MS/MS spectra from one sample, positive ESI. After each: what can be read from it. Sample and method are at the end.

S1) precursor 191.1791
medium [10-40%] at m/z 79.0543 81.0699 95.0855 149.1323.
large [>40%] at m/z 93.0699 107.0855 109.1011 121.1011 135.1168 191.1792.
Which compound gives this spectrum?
Composition C14H23+; not identified further. tR 419 s.
Peaks:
191.1792 = precursor
149.1323 = C11H17+ (C3H6 lost)
135.1168 = C10H15+ (C4H8 lost)
121.1011 = C9H13+ (C5H10 lost)
109.1011 = C8H13+ (C6H10 lost)
107.0855 = C8H11+ (C6H12 lost)
95.0855 = C7H11+ (C7H12 lost)
93.0699 = C7H9+ (C7H14 lost)
81.0699 = C6H9+ (C8H14 lost)
79.0543 = C6H7+ (C8H16 lost)

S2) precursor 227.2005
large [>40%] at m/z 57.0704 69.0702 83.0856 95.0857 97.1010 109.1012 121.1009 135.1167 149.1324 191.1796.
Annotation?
Composition C14H27O2+; not identified further. tR 418 s.
Peaks:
191.1796 = C14H23+ (2 H2O lost)
149.1324 = C11H17+ (C3H10O2 lost)
121.1009 = C9H13+ (C5H14O2 lost)
109.1012 = C8H13+ (C6H14O2 lost)
97.1010 = C7H13+ (C7H14O2 lost)
95.0857 = C7H11+ (C7H16O2 lost)
83.0856 = C6H11+ (C8H16O2 lost)
69.0702 = C5H9+ (C9H18O2 lost)
57.0704 = C4H9+ (C10H18O2 lost)

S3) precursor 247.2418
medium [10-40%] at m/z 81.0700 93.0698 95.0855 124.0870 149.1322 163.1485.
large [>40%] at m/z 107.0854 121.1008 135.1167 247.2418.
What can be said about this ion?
Composition C18H31+; not identified further. tR 416 s.
Peaks:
247.2418 = precursor
163.1485 = C12H19+ (C6H12 lost)
149.1322 = C11H17+ (C7H14 lost)
135.1167 = C10H15+ (C8H16 lost)
121.1008 = C9H13+ (C9H18 lost)
107.0854 = C8H11+ (C10H20 lost)
95.0855 = C7H11+ (C11H20 lost)
93.0698 = C7H9+ (C11H22 lost)
81.0700 = C6H9+ (C12H22 lost)

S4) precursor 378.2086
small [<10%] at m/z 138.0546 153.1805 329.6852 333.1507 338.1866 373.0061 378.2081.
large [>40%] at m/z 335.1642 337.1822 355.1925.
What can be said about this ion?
Not annotated. tR 420 s.

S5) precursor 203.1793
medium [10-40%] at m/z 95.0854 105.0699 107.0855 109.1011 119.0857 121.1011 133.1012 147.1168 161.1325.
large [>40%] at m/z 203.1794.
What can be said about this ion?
Composition C15H23+; not identified further. tR 422 s.
Peaks:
203.1794 = precursor
161.1325 = C12H17+ (C3H6 lost)
147.1168 = C11H15+ (C4H8 lost)
133.1012 = C10H13+ (C5H10 lost)
121.1011 = C9H13+ (C6H10 lost)
119.0857 = C9H11+ (C6H12 lost)
109.1011 = C8H13+ (C7H10 lost)
107.0855 = C8H11+ (C7H12 lost)
105.0699 = C8H9+ (C7H14 lost)
95.0854 = C7H11+ (C8H12 lost)

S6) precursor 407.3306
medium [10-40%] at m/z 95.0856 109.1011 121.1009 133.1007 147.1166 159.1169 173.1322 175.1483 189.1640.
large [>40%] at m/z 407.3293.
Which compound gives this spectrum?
Composition C29H43O+; not identified further. tR 416 s.
Peaks:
407.3293 = precursor
189.1640 = C14H21+
175.1483 = C13H19+
173.1322 = C13H17+
159.1169 = C12H15+
147.1166 = C11H15+
133.1007 = C10H13+
121.1009 = C9H13+
109.1011 = C8H13+
95.0856 = C7H11+

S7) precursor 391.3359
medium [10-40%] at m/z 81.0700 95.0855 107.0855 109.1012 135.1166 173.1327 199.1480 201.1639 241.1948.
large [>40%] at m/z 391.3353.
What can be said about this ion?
Composition C29H43+; not identified further. This ion alone may not settle the call. tR 422 s.
Peaks:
391.3353 = precursor
241.1948 = C18H25+ (C11H18 lost)
201.1639 = C15H21+ (C14H22 lost)
199.1480 = C15H19+ (C14H24 lost)
173.1327 = C13H17+
135.1166 = C10H15+
109.1012 = C8H13+
107.0855 = C8H11+
95.0855 = C7H11+
81.0700 = C6H9+

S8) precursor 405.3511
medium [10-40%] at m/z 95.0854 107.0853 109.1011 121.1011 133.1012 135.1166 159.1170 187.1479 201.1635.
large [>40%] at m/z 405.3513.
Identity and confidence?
Composition C30H45+; not identified further. tR 426 s.
Peaks:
405.3513 = precursor
201.1635 = C15H21+
187.1479 = C14H19+
159.1170 = C12H15+
135.1166 = C10H15+
133.1012 = C10H13+
121.1011 = C9H13+
109.1011 = C8H13+
107.0853 = C8H11+
95.0854 = C7H11+

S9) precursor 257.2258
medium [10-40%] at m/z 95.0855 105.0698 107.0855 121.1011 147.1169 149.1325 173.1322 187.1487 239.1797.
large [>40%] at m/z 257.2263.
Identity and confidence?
Composition C19H29+; not identified further. tR 427 s.
Peaks:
257.2263 = precursor
187.1487 = C14H19+ (C5H10 lost)
173.1322 = C13H17+ (C6H12 lost)
149.1325 = C11H17+ (C8H12 lost)
147.1169 = C11H15+ (C8H14 lost)
121.1011 = C9H13+ (C10H16 lost)
107.0855 = C8H11+ (C11H18 lost)
105.0698 = C8H9+ (C11H20 lost)
95.0855 = C7H11+ (C12H18 lost)

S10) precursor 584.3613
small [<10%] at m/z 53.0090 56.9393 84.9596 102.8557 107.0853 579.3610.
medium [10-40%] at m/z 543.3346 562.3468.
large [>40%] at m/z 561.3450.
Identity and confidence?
No confident match or formula. tR 428 s.

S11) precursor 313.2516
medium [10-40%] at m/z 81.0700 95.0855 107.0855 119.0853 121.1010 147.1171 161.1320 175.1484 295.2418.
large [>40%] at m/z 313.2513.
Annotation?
Composition C22H33O+; not identified further. tR 423 s.
Peaks:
313.2513 = precursor
295.2418 = C22H31+ (H2O lost)
175.1484 = C13H19+ (C9H14O lost)
161.1320 = C12H17+ (C10H16O lost)
147.1171 = C11H15+ (C11H18O lost)
121.1010 = C9H13+ (C13H20O lost)
119.0853 = C9H11+ (C13H22O lost)
107.0855 = C8H11+
95.0855 = C7H11+
81.0700 = C6H9+

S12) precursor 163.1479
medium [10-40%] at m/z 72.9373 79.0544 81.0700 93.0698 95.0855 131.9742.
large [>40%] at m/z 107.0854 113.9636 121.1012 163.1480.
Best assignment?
Composition C12H19+; not identified further. tR 419 s.
Peaks:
163.1480 = precursor
121.1012 = C9H13+ (C3H6 lost)
107.0854 = C8H11+ (C4H8 lost)
95.0855 = C7H11+ (C5H8 lost)
93.0698 = C7H9+ (C5H10 lost)
81.0700 = C6H9+ (C6H10 lost)
79.0544 = C6H7+ (C6H12 lost)

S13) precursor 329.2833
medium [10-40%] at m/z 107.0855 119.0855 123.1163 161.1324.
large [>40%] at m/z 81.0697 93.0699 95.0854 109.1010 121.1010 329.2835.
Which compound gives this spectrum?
Composition C23H37O+; not identified further. tR 427 s.
Peaks:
329.2835 = precursor
161.1324 = C12H17+ (C11H20O lost)
123.1163 = C9H15+
121.1010 = C9H13+
119.0855 = C9H11+
109.1010 = C8H13+
107.0855 = C8H11+
95.0854 = C7H11+
93.0699 = C7H9+
81.0697 = C6H9+

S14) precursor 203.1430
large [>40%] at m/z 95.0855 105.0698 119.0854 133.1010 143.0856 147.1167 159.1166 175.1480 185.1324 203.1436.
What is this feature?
Composition C14H19O+; not identified further. tR 415 s.
Peaks:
203.1436 = precursor
185.1324 = C14H17+ (H2O lost)
175.1480 = C13H19+ (CO lost)
159.1166 = C12H15+ (C2H4O lost)
147.1167 = C11H15+ (C3H4O lost)
143.0856 = C11H11+ (C3H8O lost)
133.1010 = C10H13+ (C4H6O lost)
119.0854 = C9H11+ (C5H8O lost)
105.0698 = C8H9+ (C6H10O lost)
95.0855 = C7H11+ (C7H8O lost)

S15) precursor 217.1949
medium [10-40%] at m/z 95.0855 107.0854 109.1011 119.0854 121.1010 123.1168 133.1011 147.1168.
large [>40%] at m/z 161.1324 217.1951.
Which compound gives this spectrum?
Composition C16H25+; not identified further. tR 426 s.
Peaks:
217.1951 = precursor
161.1324 = C12H17+ (C4H8 lost)
147.1168 = C11H15+ (C5H10 lost)
133.1011 = C10H13+ (C6H12 lost)
123.1168 = C9H15+ (C7H10 lost)
121.1010 = C9H13+ (C7H12 lost)
119.0854 = C9H11+ (C7H14 lost)
109.1011 = C8H13+ (C8H12 lost)
107.0854 = C8H11+ (C8H14 lost)
95.0855 = C7H11+ (C9H14 lost)

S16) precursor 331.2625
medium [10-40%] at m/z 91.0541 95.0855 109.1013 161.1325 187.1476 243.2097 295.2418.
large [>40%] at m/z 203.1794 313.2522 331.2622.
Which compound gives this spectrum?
Composition C22H35O2+; not identified further. tR 422 s.
Peaks:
331.2622 = precursor
313.2522 = C22H33O+ (H2O lost)
295.2418 = C22H31+ (2 H2O lost)
243.2097 = C18H27+ (C4H8O2 lost)
203.1794 = C15H23+ (C7H12O2 lost)
187.1476 = C14H19+ (C8H16O2 lost)
161.1325 = C12H17+ (C10H18O2 lost)
109.1013 = C8H13+
95.0855 = C7H11+
91.0541 = C7H7+

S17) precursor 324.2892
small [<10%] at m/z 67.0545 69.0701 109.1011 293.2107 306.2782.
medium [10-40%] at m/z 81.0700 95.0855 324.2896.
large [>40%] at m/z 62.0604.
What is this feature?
[M+H]+ of NAE 18:2, C20H37NO2. tR 418 s.
Peaks:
324.2896 = precursor
306.2782 = C20H36NO+ (H2O lost)
109.1011 = C8H13+
95.0855 = C7H11+
81.0700 = C6H9+
69.0701 = C5H9+
67.0545 = C5H7+
62.0604 = C2H8NO+

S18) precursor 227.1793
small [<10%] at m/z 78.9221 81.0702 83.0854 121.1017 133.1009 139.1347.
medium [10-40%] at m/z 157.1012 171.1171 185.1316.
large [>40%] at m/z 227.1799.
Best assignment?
Composition C17H23+; not identified further. tR 423 s.
Peaks:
227.1799 = precursor
185.1316 = C14H17+ (C3H6 lost)
171.1171 = C13H15+ (C4H8 lost)
157.1012 = C12H13+ (C5H10 lost)
133.1009 = C10H13+ (C7H10 lost)
121.1017 = C9H13+ (C8H10 lost)
83.0854 = C6H11+ (C11H12 lost)
81.0702 = C6H9+ (C11H14 lost)
Ranked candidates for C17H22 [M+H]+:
11% 1,1,4a,6-tetramethyl-3,4-dihydro-2H-fluorene, Cc1ccc2c(c1)C1(C)CCCC(C)(C)C1=C2
7% CC12CC3C4CC5C6C7CC(C1)(C36)C(C4C2)C57 (in silico)
4% CC12CC34CC5CC1C3C13CC(CC2C5C1)C34
3% CC1CC12CC21CC12CC21CC12CC21CC1C
75% other

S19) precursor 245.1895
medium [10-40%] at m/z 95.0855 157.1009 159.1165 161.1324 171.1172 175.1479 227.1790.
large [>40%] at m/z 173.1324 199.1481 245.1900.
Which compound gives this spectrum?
Composition C17H25O+; not identified further. tR 422 s.
Peaks:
245.1900 = precursor
227.1790 = C17H23+ (H2O lost)
199.1481 = C15H19+ (C2H6O lost)
175.1479 = C13H19+ (C4H6O lost)
173.1324 = C13H17+ (C4H8O lost)
171.1172 = C13H15+ (C4H10O lost)
161.1324 = C12H17+ (C5H8O lost)
159.1165 = C12H15+ (C5H10O lost)
157.1009 = C12H13+ (C5H12O lost)
95.0855 = C7H11+ (C10H14O lost)

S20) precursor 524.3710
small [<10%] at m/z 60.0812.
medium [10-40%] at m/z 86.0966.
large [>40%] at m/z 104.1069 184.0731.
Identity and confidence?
[M+H]+ of LPC 18:0, C26H54NO7P (rule-based lipid annotation). tR 416 s.
Peaks:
184.0731 = C5H15NO4P+
104.1069 = C5H14NO+
86.0966 = C5H12N+
60.0812 = C3H10N+

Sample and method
Organism or sample type: Mus musculus
Acquired on: Q Exactive
Run details: time: pre sleep deprivation; material: stool; method: C18 reverse phase, positive mode, Q Exactive; extract: methanol-water (1:1); treatment: MV; sleep: ad libitum; strain: C57BL/6N; latitude and longitude as deposited: 42.06 N, 87.67 W
Dataset: ONR Primary - Stool
